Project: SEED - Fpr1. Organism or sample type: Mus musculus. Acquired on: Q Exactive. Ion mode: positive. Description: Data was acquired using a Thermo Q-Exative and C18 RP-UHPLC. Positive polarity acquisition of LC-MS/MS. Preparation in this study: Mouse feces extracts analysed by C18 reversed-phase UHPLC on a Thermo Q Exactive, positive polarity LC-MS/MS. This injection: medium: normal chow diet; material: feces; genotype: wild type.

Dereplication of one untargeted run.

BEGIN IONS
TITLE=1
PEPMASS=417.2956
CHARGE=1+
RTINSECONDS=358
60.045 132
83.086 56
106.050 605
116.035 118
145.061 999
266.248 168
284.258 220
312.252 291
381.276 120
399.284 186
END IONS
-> Likely formula C21H40N2O6 ([M+H]+, ion C21H41N2O6+). Class: Carboxylic acids and derivatives. Confidence 0.98.
Possible structures for C21H40N2O6 [M+H]+ (probability): 0.15 CCCCCCCCCCCCCC(O)CC(=O)NCC(=O)NC(CO)C(=O)O (in silico) | 0.06 CC(C)CCCCCCCCCCC(O)CC(=O)NCC(=O)NC(CO)C(=O)O (in silico) | 0.79 something else

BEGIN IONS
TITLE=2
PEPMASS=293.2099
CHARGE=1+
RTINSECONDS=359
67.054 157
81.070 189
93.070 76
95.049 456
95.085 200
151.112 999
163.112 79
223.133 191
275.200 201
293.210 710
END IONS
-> Ion formula C18H29O3+; adduct and structure open. Confidence 1.00.

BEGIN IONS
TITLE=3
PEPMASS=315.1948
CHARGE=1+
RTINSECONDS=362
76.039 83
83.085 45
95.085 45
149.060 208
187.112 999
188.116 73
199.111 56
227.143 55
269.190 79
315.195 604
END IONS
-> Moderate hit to 1,4a-dimethyl-9-oxo-7-propan-2-yl-3,4,10,10a-tetrahydro-2H-phenanthrene-1-carboxylic acid, CC(C)c1ccc2c(c1)C(=O)CC1C(C)(C(=O)O)CCCC21C; C20H26O3 as [M+H]+. The formula is firmer than the structure. (Prenol lipids)

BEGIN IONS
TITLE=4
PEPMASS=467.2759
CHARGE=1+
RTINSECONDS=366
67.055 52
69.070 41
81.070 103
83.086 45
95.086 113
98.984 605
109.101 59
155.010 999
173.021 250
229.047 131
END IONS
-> Ion formula C22H44O8P+; adduct and structure open. Class: Glycerophospholipids. Confidence 0.99.

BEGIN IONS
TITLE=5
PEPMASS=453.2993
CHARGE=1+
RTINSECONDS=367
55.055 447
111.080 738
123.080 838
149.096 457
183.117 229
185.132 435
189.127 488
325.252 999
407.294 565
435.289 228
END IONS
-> Likely formula C29H40O4 ([M+H]+, ion C29H41O4+). Confidence 0.88.

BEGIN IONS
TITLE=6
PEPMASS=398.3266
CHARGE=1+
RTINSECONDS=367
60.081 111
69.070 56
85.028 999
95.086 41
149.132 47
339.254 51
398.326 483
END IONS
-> Level 3: CAR 16:1 | C23H43NO4 | [M+H]+.

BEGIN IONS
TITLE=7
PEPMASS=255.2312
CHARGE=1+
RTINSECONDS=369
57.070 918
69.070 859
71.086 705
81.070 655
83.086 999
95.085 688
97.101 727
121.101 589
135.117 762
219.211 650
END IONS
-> Ion formula C16H31O2+; adduct and structure open. Class: Fatty Acyls. Confidence 1.00.

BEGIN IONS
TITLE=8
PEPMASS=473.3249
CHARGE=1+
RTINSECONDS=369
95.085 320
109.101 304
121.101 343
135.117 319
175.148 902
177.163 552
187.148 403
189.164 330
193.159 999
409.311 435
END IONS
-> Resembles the [M+H]+ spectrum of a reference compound (C=C(C)C1CCC2(C(=O)O)CCC3(C)C(CCC4C5(C)CCC(=O)C(C)(C)C5C(O)CC43C)C12, m/z 471.3469); the precursor differs by +O -CH2. Likely C29H44O5, observed as [M+H]+. Treat the relationship as a lead only.

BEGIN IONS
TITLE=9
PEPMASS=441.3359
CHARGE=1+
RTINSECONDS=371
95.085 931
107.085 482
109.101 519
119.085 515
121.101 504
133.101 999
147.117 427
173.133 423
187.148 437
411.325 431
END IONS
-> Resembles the [M+H-H2O]+ spectrum of Asiatic Acid (CC1CCC2(C(=O)O)CCC3(C)C(=CCC4C5(C)CC(O)C(O)C(C)(CO)C5CCC43C)C2C1C, m/z 471.3469); the precursor differs by -CH2O. That gives C29H45O3+. The link is tentative.

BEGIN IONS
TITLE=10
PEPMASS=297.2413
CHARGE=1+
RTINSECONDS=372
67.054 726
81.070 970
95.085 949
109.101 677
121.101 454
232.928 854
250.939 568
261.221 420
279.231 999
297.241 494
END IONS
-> Ion formula C18H33O3+; adduct and structure open. Confidence 1.00.

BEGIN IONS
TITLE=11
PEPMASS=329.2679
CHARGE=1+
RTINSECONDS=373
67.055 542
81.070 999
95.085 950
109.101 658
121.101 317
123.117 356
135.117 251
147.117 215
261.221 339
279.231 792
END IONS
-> Likely formula C19H36O4 ([M+H]+, ion C19H37O4+). Confidence 0.87.

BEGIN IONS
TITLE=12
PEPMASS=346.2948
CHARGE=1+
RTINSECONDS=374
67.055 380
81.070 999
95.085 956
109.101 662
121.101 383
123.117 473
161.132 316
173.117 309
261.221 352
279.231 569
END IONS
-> Likely formula C19H36O4 ([M+NH4]+, ion C19H40NO4+). Confidence 0.93.

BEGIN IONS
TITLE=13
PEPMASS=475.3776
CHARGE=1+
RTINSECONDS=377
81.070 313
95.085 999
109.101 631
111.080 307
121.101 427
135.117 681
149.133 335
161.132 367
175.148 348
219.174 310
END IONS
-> Ion formula C30H51O4+; adduct and structure open. Confidence 1.00.

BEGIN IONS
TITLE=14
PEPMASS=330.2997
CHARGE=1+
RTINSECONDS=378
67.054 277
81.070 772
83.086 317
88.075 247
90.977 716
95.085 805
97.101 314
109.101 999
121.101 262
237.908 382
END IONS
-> Ion formula C19H40NO3+; adduct and structure open. Confidence 0.96.

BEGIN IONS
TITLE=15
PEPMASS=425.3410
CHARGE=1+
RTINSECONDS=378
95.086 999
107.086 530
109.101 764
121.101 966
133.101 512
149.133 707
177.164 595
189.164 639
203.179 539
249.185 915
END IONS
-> Ion formula C29H45O2+; adduct and structure open. Confidence 0.90.

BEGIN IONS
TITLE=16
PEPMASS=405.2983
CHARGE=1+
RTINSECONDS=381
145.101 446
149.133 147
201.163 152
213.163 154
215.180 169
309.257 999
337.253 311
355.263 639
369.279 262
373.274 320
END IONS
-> Putatively methyl (3alpha)-3-hydroxy-12-oxocholan-24-oate (C25H40O4, [M+H]+): COC(=O)CCC(C)C1CCC2C3CCC4CC(O)CCC4(C)C3CC(=O)C12C. (Lipids and lipid-like molecules > Steroids and steroid derivatives)

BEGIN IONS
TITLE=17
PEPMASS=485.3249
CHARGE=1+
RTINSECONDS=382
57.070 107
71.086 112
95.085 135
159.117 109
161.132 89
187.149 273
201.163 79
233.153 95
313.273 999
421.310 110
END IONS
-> Ion formula C30H45O5+; adduct and structure open. Confidence 0.92.

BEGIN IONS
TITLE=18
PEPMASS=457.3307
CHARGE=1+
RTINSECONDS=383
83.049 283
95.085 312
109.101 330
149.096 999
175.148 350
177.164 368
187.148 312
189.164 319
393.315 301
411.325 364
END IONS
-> Level 3: related to the [M+H]+ ion of Betulonic acid, C=C(C)C1CCC2(C(=O)O)CCC3(C)C(CCC4C5(C)CCC(=O)C(C)(C)C5CCC43C)C12, with +O -CH2 (+1.9793 Da). That gives C29H44O4 ([M+H]+). Treat the relationship as a lead only.

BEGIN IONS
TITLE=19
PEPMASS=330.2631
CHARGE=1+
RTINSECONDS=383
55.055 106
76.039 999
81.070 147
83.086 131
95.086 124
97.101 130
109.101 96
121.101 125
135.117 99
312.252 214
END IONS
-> Level 2: 3-hydroxyhexadecanoyl glycine | C18H35NO4 | [M+H]+ | C(CCCCCCCCCCCC)C(O)CC(=O)NCC(=O)O Chain isomers are possible. Belongs to Organic acids and derivatives > Carboxylic acids and derivatives.

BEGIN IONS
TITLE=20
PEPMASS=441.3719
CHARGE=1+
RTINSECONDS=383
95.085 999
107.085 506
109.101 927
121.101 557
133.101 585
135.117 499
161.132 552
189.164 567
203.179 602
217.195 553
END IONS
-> Ion formula C30H49O2+; adduct and structure open. Class: Prenol lipids. Confidence 1.00.

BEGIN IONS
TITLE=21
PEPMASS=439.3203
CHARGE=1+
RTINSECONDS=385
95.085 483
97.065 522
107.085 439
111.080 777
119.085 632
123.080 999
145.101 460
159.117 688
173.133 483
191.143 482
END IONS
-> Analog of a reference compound (CC1(C(=O)O)CCC2(C)CCC3(C)C(=C2C1)CC(=O)C1C2(C)CCC(=O)C(C)(C)C2CCC13C); mass difference -30.0106, -CH2O. Likely C29H42O3, observed as [M+H]+. The formula is firmer than the structure.

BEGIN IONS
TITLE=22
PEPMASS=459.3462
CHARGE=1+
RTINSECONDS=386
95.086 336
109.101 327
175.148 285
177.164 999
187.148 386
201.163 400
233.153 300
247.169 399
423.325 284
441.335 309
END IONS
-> Likely formula C29H46O4 ([M+H]+, ion C29H47O4+). Class: Prenol lipids. Confidence 0.97.

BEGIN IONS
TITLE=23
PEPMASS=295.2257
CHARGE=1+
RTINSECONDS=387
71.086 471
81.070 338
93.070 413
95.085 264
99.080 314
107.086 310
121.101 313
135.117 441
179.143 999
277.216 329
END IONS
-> Lipid FA 18:3;O (C18H30O3, [M+H]+), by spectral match.

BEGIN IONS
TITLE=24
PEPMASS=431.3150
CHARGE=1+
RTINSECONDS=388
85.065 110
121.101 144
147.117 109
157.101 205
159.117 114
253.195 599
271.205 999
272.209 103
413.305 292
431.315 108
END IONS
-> Ion formula C27H43O4+; adduct and structure open. Class: Steroids and steroid derivatives. Confidence 1.00.

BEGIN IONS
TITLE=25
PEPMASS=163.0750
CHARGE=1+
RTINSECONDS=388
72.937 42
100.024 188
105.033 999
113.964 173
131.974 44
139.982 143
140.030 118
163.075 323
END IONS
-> Ion formula C10H11O2+; adduct and structure open. Confidence 0.94.
Possible structures (probability): 0.05 3-hydroxypropyl benzoate, O=C(OCCCO)c1ccccc1 as [M+H-H2O]+ | 0.05 Benzoylacetone, CC(=O)CC(=O)c1ccccc1 as [M+H]+ | 0.04 Allyl benzoate, C=CCOC(=O)c1ccccc1 as [M+H]+ | 0.86 something else

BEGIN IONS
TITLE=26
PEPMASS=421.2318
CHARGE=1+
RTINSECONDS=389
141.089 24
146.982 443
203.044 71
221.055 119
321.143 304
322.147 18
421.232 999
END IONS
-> Likely formula C18H39O7P ([M+Na]+, ion C18H39NaO7P+). Confidence 1.00.
Possible structures for C18H39O7P [M+Na]+ (probability): 0.17 Tri(butoxyethyl)phosphate, CCCCOCCOP(=O)(OCCOCCCC)OCCOCCCC | 0.83 something else

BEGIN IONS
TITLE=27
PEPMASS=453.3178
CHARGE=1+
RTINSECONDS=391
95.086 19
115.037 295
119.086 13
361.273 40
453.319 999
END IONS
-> Likely formula C24H46O6 ([M+Na]+, ion C24H46NaO6+). Confidence 0.94.

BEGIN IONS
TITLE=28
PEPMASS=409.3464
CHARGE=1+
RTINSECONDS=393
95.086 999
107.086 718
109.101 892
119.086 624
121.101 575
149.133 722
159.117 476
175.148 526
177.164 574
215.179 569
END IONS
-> Level 3: related to the [M+H-H2O]+ ion of 3-Hydroxy-11-ursen-28,13-olide, CC1CCC23CCC4(C)C5(C)CCC6C(C)(C)C(O)CCC6(C)C5C=CC4(OC2=O)C3C1C, with -CO (-27.9949 Da). Ion formula C29H45O+. The formula is firmer than the structure.

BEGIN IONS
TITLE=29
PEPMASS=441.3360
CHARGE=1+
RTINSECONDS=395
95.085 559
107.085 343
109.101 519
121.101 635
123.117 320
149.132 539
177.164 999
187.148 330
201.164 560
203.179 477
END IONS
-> Ion formula C29H45O3+; adduct and structure open. Class: Prenol lipids. Confidence 1.00.

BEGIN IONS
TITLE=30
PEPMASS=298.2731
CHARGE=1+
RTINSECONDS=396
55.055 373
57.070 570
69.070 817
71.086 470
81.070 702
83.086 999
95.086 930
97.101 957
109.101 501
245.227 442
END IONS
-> Ion formula C18H36NO2+; adduct and structure open. Confidence 1.00.

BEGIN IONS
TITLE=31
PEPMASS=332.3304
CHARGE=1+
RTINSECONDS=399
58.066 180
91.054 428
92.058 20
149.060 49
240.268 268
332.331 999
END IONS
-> Ion formula C23H42N+; adduct and structure open. Class: Benzene and substituted derivatives. Confidence 1.00.

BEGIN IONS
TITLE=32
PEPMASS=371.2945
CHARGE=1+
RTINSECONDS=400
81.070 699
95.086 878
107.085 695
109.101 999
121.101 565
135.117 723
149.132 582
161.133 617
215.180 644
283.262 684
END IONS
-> Unassigned.

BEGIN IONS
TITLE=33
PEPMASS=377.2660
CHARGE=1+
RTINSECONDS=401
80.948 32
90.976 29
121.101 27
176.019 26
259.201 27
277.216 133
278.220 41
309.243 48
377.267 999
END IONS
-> Not annotated.

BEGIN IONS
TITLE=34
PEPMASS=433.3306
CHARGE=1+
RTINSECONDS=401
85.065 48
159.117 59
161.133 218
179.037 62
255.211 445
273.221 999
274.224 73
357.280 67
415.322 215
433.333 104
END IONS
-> Likely formula C27H44O4 ([M+H]+, ion C27H45O4+). Confidence 0.96.

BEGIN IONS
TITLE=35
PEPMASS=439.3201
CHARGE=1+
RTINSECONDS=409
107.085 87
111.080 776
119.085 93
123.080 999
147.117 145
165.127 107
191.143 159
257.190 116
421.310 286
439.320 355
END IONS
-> Ion formula C29H43O3+; adduct and structure open. Confidence 1.00.

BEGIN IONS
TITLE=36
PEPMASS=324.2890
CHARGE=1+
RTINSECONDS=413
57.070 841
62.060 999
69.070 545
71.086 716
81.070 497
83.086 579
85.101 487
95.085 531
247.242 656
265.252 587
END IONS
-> Fragments are those of a N-acylethanolamine. Mass fits NAE 18:2, C20H37NO2, as [M+H]+.

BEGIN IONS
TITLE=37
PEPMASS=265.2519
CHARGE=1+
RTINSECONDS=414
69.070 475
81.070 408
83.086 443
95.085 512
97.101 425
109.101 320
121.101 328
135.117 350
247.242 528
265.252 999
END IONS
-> Ion formula C18H33O+; adduct and structure open. Class: Fatty Acyls. Confidence 1.00.

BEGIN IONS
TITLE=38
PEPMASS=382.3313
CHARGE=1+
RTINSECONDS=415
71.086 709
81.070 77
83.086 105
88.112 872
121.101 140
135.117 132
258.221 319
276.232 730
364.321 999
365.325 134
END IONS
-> Likely formula C23H43NO3 ([M+H]+, ion C23H44NO3+). Confidence 0.84.
